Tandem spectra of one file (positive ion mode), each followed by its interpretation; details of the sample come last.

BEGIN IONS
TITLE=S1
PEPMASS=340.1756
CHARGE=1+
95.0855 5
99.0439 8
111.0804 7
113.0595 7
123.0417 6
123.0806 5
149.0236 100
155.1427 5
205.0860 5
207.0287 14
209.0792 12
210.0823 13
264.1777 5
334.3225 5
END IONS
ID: Likely formula C17H22O6 ([M+NH4]+, ion C17H26NO6+). Class: Benzene and substituted derivatives. Confidence 0.96. It comes off at 618 s.
Peak formulas, by exact mass: 95.0855 = C7H11+; 99.0439 = C5H7O2+; 111.0804 = C7H11O+; 113.0595 = C6H9O2+; 149.0236 = C8H5O3+; 155.1427 = C10H19O+; 205.0860 = C12H13O3+

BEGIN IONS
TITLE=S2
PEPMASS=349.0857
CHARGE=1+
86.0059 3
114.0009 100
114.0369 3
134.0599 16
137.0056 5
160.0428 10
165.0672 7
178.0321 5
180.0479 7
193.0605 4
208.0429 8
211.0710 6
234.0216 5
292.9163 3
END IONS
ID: Likely formula C16H16N2O5S ([M+H]+, ion C16H17N2O5S+). Class: Peptidomimetics. Confidence 0.93. It comes off at 116 s.
Peak formulas, by exact mass: 114.0009 = C4H4NOS+; 134.0599 = C8H8NO+; 137.0056 = C7H5OS+; 160.0428 = C6H10NO2S+; 178.0321 = C9H8NOS+; 180.0479 = C9H10NOS+; 208.0429 = C10H10NO2S+; 211.0710 = C9H11N2O4+; 234.0216 = C11H8NO3S+

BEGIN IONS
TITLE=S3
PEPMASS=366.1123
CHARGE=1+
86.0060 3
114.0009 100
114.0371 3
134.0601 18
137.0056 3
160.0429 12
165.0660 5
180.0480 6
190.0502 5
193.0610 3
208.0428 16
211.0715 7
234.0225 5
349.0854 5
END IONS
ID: Level 2: Amoxicillin | C16H19N3O5S | [M+H]+ | N(C(=O)C(N)c1ccc(O)cc1)C1C(=O)N2C1SC(C)(C)C2C(=O)O. It comes off at 116 s.
Peak formulas, by exact mass: 86.0060 = C3H4NS+; 114.0009 = C4H4NOS+; 134.0601 = C8H8NO+; 137.0056 = C7H5OS+; 160.0429 = C6H10NO2S+; 165.0660 = C8H9N2O2+ (piece *NC(=O)C(N)c1ccc(O)cc1); 180.0480 = C9H10NOS+; 190.0502 = C10H8NO3+; 193.0610 = C9H9N2O3+; 208.0428 = C10H10NO2S+; 211.0715 = C9H11N2O4+; 234.0225 = C11H8NO3S+; 349.0854 = C16H17N2O5S+ (loss of NH3)

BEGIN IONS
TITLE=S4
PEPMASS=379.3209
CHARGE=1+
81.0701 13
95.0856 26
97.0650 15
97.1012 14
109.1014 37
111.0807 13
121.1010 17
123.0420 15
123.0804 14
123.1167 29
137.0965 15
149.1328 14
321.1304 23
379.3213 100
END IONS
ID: Tentative composition C24H43O3+. Confidence 0.82. It comes off at 667 s.
Peak formulas, by exact mass: 81.0701 = C6H9+; 95.0856 = C7H11+; 97.0650 = C6H9O+; 97.1012 = C7H13+; 109.1014 = C8H13+; 111.0807 = C7H11O+; 121.1010 = C9H13+; 123.1167 = C9H15+; 137.0965 = C9H13O+; 149.1328 = C11H17+; 379.3213 = C24H43O3+ (precursor)

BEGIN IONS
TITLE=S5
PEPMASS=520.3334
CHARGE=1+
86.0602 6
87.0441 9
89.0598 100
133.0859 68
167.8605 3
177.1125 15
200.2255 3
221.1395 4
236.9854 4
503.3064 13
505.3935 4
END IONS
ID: Ion formula C22H50NO12+; adduct and structure open. Class: Organooxygen compounds. Confidence 0.98. It comes off at 258 s.
Peak formulas, by exact mass: 87.0441 = C4H7O2+; 89.0598 = C4H9O2+; 133.0859 = C6H13O3+; 177.1125 = C8H17O4+; 503.3064 = C22H47O12+ (loss of NH3)

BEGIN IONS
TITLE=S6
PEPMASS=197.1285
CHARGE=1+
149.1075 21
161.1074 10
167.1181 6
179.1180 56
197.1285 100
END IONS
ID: Ion formula C10H17N2O2+; adduct and structure open. Confidence 1.00. It comes off at 180 s.
Peak formulas, by exact mass: 149.1075 = C9H13N2+ (loss of CH4O2); 161.1074 = C10H13N2+ (loss of 2 H2O); 167.1181 = C9H15N2O+ (loss of CH2O); 179.1180 = C10H15N2O+ (loss of H2O); 197.1285 = C10H17N2O2+ (precursor)

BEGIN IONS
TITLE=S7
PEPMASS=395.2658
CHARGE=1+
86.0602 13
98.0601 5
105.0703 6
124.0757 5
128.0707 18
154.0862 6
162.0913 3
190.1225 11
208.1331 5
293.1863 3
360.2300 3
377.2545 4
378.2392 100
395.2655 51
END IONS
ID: Ion formula C20H35N4O4+; adduct and structure open. Confidence 0.95. It comes off at 67 s.
Peak formulas, by exact mass: 86.0602 = C4H8NO+; 98.0601 = C5H8NO+; 105.0703 = C8H9+; 124.0757 = C7H10NO+; 128.0707 = C6H10NO2+; 154.0862 = C8H12NO2+; 190.1225 = C12H16NO+; 208.1331 = C12H18NO2+; 377.2545 = C20H33N4O3+ (loss of H2O); 378.2392 = C20H32N3O4+ (loss of NH3); 395.2655 = C20H35N4O4+ (precursor)

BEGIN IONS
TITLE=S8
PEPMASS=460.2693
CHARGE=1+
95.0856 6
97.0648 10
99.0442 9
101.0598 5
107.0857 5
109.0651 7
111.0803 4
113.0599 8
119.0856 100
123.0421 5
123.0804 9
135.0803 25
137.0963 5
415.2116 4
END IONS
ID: Best formula C25H35N5O2 as [M+Na]+; not identified further. It comes off at 582 s.
Peak formulas, by exact mass: 95.0856 = C7H11+; 97.0648 = C6H9O+; 99.0442 = C5H7O2+; 101.0598 = C5H9O2+; 107.0857 = C8H11+; 109.0651 = C7H9O+; 111.0803 = C7H11O+; 113.0599 = C6H9O2+; 119.0856 = C9H11+; 135.0803 = C9H11O+; 137.0963 = C9H13O+; 415.2116 = C23H28N4NaO2+ (loss of C2H7N)

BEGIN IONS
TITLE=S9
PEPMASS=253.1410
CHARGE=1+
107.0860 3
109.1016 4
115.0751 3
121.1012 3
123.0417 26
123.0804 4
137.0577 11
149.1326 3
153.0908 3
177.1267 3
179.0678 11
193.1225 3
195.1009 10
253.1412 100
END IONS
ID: Likely formula C12H22O4 ([M+Na]+, ion C12H22NaO4+). Confidence 0.90. It comes off at 527 s.
Peak formulas, by exact mass: 107.0860 = C8H11+; 109.1016 = C8H13+; 115.0751 = C6H11O2+; 121.1012 = C9H13+; 137.0577 = C6H10NaO2+; 149.1326 = C11H17+; 153.0908 = C9H13O2+; 177.1267 = C12H17O+ (loss of H5NaO3); 193.1225 = C12H17O2+ (loss of H5NaO2); 253.1412 = C12H22NaO4+ (precursor)

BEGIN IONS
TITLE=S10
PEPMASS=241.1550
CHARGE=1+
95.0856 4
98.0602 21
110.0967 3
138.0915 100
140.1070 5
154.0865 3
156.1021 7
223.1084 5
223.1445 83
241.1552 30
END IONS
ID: Likely formula C12H20N2O3 ([M+H]+, ion C12H21N2O3+). Confidence 0.89. It comes off at 152 s.
Peak formulas, by exact mass: 95.0856 = C7H11+; 98.0602 = C5H8NO+; 138.0915 = C8H12NO+; 140.1070 = C8H14NO+; 156.1021 = C8H14NO2+ (loss of C4H7NO); 223.1445 = C12H19N2O2+ (loss of H2O); 241.1552 = C12H21N2O3+ (precursor)

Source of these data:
Source given for the study: Coral
Mass spectrometer: Q Exactive
Study: Coral Organelles
